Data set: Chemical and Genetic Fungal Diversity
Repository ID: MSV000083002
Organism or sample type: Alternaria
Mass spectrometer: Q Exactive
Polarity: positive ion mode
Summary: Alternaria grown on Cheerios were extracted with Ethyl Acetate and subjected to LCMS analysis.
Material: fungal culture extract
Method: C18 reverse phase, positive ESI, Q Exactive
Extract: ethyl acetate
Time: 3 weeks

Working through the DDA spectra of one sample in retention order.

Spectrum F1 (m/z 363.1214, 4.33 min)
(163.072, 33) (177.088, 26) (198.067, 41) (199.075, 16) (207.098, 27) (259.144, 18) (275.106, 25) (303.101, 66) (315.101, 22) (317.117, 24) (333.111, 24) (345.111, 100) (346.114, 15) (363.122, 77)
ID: Ion formula probably C22H19O5+. (p = 0.89).
Annotated peaks: 198.067 C13H10O2+• | 199.075 C13H11O2+ | 275.106 C19H15O2+ | 303.101 C20H15O3+ | 315.101 C21H15O3+ | 317.117 C21H17O3+ | 333.111 C21H17O4+ | 345.111 C22H17O4+ | 363.122 C22H19O5+ precursor

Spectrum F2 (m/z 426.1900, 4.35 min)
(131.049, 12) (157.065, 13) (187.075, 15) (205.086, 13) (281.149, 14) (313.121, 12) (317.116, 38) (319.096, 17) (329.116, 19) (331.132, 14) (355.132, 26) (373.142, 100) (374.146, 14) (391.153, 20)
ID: Likely formula C24H24O6 ([M+NH4]+, ion C24H28NO6+). (p = 0.92).
Annotated peaks: 131.049 C9H7O+ | 157.065 C11H9O+ | 187.075 C12H11O2+ | 205.086 C12H13O3+ | 313.121 C22H17O2+ | 317.116 C21H17O3+ | 329.116 C22H17O3+ | 331.132 C22H19O3+ | 355.132 C24H19O3+ | 373.142 C24H21O4+ | 391.153 C24H23O5+

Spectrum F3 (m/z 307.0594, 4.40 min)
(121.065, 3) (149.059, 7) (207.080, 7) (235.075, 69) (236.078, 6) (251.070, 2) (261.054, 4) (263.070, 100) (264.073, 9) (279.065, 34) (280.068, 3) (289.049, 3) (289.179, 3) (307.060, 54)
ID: The ion is C18H11O5+. (p = 1.00).
Annotated peaks: 207.080 C15H11O+ | 235.075 C16H11O2+ | 263.070 C17H11O3+ | 279.065 C17H11O4+ | 307.060 C18H11O5+ precursor

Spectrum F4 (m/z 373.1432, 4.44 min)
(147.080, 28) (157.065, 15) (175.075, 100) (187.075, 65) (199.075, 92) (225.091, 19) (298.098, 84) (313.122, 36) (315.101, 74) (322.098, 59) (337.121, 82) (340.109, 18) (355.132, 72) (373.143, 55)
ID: Ion formula probably C24H21O4+. (p = 0.78).
Annotated peaks: 147.080 C10H11O+ | 157.065 C11H9O+ | 175.075 C11H11O2+ | 187.075 C12H11O2+ | 199.075 C13H11O2+ | 225.091 C15H13O2+ | 298.098 C21H14O2+• | 313.122 C22H17O2+ | 315.101 C21H15O3+ | 322.098 C23H14O2+• | 337.121 C24H17O2+ | 340.109 C23H16O3+• | 355.132 C24H19O3+ | 373.143 C24H21O4+ precursor

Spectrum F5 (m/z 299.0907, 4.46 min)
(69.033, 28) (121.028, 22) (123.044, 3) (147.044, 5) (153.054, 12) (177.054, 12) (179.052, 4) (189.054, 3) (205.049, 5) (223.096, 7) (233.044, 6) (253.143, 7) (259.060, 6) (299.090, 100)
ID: The ion is C17H15O5+. (p = 0.99).
Annotated peaks: 69.033 C4H5O+ | 121.028 C7H5O2+ | 123.044 C7H7O2+ | 147.044 C9H7O2+ | 153.054 C8H9O3+ | 177.054 C10H9O3+ | 189.054 C11H9O3+ | 205.049 C11H9O4+ | 233.044 C12H9O5+ | 259.060 C14H11O5+ | 299.090 C17H15O5+ precursor

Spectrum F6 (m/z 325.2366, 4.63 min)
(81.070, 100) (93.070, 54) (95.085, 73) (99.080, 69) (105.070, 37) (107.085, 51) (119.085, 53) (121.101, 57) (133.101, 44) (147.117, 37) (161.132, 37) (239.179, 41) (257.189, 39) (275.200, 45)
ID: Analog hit: Dihydrotestosterone | CC12CCC3C(CCC4CC(=O)CCC43C)C1CCC2O | [M+H]+ | delta +34.0055 | +H2O2. Likely C19H32O4, observed as [M+H]+. The formula is firmer than the structure.
Annotated peaks: 81.070 C6H9+ | 93.070 C7H9+ | 95.085 C7H11+ | 99.080 C6H11O+ | 105.070 C8H9+ | 107.085 C8H11+ | 119.085 C9H11+ | 121.101 C9H13+ | 133.101 C10H13+ | 147.117 C11H15+ | 161.132 C12H17+

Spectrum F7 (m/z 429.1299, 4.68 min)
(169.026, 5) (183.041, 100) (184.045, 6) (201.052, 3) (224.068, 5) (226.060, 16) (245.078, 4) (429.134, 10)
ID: The ion is C24H22NaO6+. Another ion of the same compound would help confirm this. (p = 0.93).
Annotated peaks: 169.026 C9H6NaO2+ | 183.041 C10H8NaO2+ | 226.060 C12H11NaO3+• | 245.078 C12H14NaO4+ | 429.134 C24H22NaO6+ precursor

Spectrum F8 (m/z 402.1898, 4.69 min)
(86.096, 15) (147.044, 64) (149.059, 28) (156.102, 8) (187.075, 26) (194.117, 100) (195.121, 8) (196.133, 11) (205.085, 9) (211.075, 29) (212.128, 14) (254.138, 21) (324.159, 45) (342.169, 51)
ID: Likely formula C22H27NO6 ([M+H]+, ion C22H28NO6+). (p = 0.91).
Annotated peaks: 86.096 C5H12N+ | 147.044 C9H7O2+ | 149.059 C9H9O2+ | 156.102 C8H14NO2+ | 187.075 C12H11O2+ | 194.117 C11H16NO2+ | 196.133 C11H18NO2+ | 205.085 C12H13O3+ | 211.075 C14H11O2+ | 212.128 C11H18NO3+ | 254.138 C13H20NO4+ | 324.159 C20H22NO3+ | 342.169 C20H24NO4+

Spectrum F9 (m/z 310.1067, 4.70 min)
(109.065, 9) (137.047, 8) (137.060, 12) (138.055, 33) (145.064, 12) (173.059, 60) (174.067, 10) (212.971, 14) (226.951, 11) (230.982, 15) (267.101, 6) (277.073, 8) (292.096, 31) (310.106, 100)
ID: The ion is C18H16NO4+. (p = 0.99).
Annotated peaks: 109.065 C7H9O+ | 137.047 C7H7NO2+• | 137.060 C8H9O2+ | 138.055 C7H8NO2+ | 145.064 C10H9O+ | 173.059 C11H9O2+ | 174.067 C11H10O2+• | 267.101 C17H15O3+ | 277.073 C17H11NO3+• | 292.096 C18H14NO3+ | 310.106 C18H16NO4+ precursor

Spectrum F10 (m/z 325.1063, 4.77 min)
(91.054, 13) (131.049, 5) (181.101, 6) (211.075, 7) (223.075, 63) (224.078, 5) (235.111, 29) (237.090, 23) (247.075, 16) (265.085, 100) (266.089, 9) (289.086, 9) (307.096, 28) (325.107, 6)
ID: The ion is C19H17O5+. (p = 1.00).
Annotated peaks: 91.054 C7H7+ | 131.049 C9H7O+ | 181.101 C14H13+ | 211.075 C14H11O2+ | 223.075 C15H11O2+ | 235.111 C17H15O+ | 237.090 C16H13O2+ | 247.075 C17H11O2+ | 265.085 C17H13O3+ | 289.086 C19H13O3+ | 307.096 C19H15O4+ | 325.107 C19H17O5+ precursor

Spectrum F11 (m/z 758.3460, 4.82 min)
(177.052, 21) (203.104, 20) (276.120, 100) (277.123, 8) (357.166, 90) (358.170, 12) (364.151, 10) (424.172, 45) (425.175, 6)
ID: Level 4: C40H45F2N7O6 | [M+H]+.

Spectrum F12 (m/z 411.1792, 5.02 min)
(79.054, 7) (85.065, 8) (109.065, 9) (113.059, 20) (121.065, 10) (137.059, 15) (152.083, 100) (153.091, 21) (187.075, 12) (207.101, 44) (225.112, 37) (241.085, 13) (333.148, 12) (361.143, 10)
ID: The ion is C24H27O6+. (p = 0.98).
Annotated peaks: 79.054 C6H7+ | 85.065 C5H9O+ | 109.065 C7H9O+ | 113.059 C6H9O2+ | 121.065 C8H9O+ | 137.059 C8H9O2+ | 152.083 C9H12O2+• | 153.091 C9H13O2+ | 187.075 C12H11O2+ | 207.101 C12H15O3+ | 225.112 C12H17O4+ | 241.085 C15H13O3+ | 333.148 C22H21O3+ | 361.143 C23H21O4+
